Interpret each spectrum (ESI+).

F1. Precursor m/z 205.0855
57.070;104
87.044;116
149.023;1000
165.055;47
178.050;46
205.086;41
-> The ion is C12H13O3+. tR 8.0 min.

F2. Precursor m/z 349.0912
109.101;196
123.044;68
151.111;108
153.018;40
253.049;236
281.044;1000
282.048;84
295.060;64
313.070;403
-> Fragments: 313.070 C17H13O6+, 281.044 C16H9O5+, 253.049 C15H9O4+. Tentative composition C17H17O8+. tR 8.1 min.

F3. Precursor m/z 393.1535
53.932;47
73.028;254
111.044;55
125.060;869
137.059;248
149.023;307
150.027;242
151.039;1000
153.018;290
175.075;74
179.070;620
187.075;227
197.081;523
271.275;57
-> The ion is C20H25O8+. Class: Organooxygen compounds. tR 8.0 min.

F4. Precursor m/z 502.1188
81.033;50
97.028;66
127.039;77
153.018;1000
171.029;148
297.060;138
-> Peaks explained: 297.060 C13H13O8+, 171.029 C7H7O5+, 153.018 C7H5O4+, 127.039 C6H7O3+, 97.028 C5H5O2+, 81.033 C5H5O+. [M+NH4]+, C20H20O14, O=C(OCC1OC(OC(=O)c2cc(O)c(O)c(O)c2)C(O)C(O)C1O)c1cc(O)c(O)c(O)c1, [3,4,5-trihydroxy-6-(3,4,5-trihydroxybenzoyl)oxyoxan-2-yl]methyl 3,4,5-trihydroxybenzoate [level 2] No standard was run, so an isomer is possible. Compound class: Tannins. tR 7.9 min.

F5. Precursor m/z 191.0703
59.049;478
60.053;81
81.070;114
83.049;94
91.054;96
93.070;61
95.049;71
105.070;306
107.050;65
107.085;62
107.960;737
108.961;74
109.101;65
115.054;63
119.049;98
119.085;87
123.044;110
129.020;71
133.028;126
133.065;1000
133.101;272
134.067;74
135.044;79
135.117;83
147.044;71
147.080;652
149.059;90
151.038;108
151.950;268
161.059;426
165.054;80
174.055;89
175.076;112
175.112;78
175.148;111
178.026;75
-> The ion is C11H11O3+. tR 8.1 min.

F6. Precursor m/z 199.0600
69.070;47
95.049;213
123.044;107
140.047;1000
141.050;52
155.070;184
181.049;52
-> The precursor loses H2O (water) to 181.049, CO2 (carbon dioxide) to 155.070. [M+H]+, C9H10O5, COc1cc(C(=O)O)cc(OC)c1O, Syringic acid [level 2]. Compound class: Benzene and substituted derivatives. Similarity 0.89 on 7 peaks. tR 7.9 min.

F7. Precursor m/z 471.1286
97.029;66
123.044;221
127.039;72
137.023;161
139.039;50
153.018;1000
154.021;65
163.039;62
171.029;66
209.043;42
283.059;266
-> Tentative composition C24H23O10+. This ion alone may not settle the call. tR 8.1 min.

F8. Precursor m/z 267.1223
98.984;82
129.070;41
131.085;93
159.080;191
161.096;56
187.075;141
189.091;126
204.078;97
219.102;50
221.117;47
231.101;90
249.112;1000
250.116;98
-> C14H19O5+; most likely C14H18O5 as [M+H]+. No structure assigned. tR 8.1 min.

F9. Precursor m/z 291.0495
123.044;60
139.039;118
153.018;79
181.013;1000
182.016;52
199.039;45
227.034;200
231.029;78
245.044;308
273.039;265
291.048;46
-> C14H11O7+; most likely C14H10O7 as [M+H]+. No structure assigned. tR 8.0 min.

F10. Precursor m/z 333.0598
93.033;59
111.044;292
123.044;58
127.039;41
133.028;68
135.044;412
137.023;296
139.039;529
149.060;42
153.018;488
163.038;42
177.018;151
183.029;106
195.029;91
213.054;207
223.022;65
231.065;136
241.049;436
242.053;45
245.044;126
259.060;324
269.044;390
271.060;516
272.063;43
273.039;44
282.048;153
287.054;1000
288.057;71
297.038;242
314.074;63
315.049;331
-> Fragments: 287.054 C15H11O6+, 271.060 C15H11O5+, 153.018 C7H5O4+, 139.039 C7H7O3+. C16H13O8+; most likely C16H12O8 as [M+H]+. No structure assigned. tR 8.0 min.

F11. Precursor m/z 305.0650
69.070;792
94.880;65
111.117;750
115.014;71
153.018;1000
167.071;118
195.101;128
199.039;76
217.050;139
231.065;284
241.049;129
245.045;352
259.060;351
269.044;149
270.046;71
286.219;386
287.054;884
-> Fragments: 287.054 C15H11O6+, 259.060 C14H11O5+, 245.045 C13H9O5+, 153.018 C7H5O4+. The ion is C15H13O7+. tR 8.0 min.

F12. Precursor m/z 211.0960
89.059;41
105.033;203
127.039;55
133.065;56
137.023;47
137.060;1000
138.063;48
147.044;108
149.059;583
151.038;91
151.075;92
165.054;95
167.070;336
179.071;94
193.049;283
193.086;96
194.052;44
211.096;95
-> Assigned ions: 149.059 C9H9O2+, 137.060 C8H9O2+. The ion is C11H15O4+. tR 8.1 min.

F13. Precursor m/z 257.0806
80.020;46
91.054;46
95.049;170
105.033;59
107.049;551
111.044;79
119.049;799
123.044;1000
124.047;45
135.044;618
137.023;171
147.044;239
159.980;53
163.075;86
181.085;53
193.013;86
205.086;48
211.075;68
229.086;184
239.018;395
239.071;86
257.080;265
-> Assigned ions: 123.044 C7H7O2+, 119.049 C8H7O+. C15H13O4+; most likely C15H12O4 as [M+H]+. No structure assigned. tR 8.1 min.

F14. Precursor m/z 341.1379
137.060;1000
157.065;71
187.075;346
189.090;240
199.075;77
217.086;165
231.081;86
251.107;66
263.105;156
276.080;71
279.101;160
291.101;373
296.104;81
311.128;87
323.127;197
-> The ion is C20H21O5+. tR 8.1 min.

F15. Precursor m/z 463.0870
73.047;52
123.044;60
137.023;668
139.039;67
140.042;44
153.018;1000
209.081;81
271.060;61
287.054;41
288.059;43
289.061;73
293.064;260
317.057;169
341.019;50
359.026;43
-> The ion is C21H19O12+. tR 8.1 min.

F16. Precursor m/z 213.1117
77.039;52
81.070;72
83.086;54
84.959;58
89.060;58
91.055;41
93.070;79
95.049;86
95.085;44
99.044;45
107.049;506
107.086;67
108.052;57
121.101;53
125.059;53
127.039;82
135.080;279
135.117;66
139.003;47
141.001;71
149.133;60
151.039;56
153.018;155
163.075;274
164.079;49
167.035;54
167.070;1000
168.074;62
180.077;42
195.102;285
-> Assigned ions: 195.102 C11H15O3+, 167.070 C9H11O3+, 163.075 C10H11O2+, 135.080 C9H11O+, 107.049 C7H7O+, 95.049 C6H7O+. The ion is C11H17O4+. Class: Phenols. tR 7.9 min.

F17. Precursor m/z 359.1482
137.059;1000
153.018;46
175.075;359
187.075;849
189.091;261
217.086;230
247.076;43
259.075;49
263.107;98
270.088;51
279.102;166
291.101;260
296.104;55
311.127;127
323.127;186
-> Formula C20H22O6, ion [M+H]+. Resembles pinoresinol (COc1cc(C2OCC3C(c4ccc(O)c(OC)c4)OCC23)ccc1O) but not peak for peak; possibly an isomer. Compound class: Furanoid lignans. tR 8.0 min.

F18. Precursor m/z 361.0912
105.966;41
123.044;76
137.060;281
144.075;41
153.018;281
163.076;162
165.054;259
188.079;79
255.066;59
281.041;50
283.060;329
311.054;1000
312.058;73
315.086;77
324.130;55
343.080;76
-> C18H17O8+; most likely C18H16O8 as [M+H]+. No structure assigned. tR 8.0 min.

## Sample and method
The study covers: Aspergillaceae sp., Meruliaceae sp.
Acquired on: Q Exactive Plus
Extract: 50/50 methanol/water
Material: unwetted wood shavings
Dataset: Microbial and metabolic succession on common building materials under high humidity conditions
Tags: metabolomics, built environment, wood
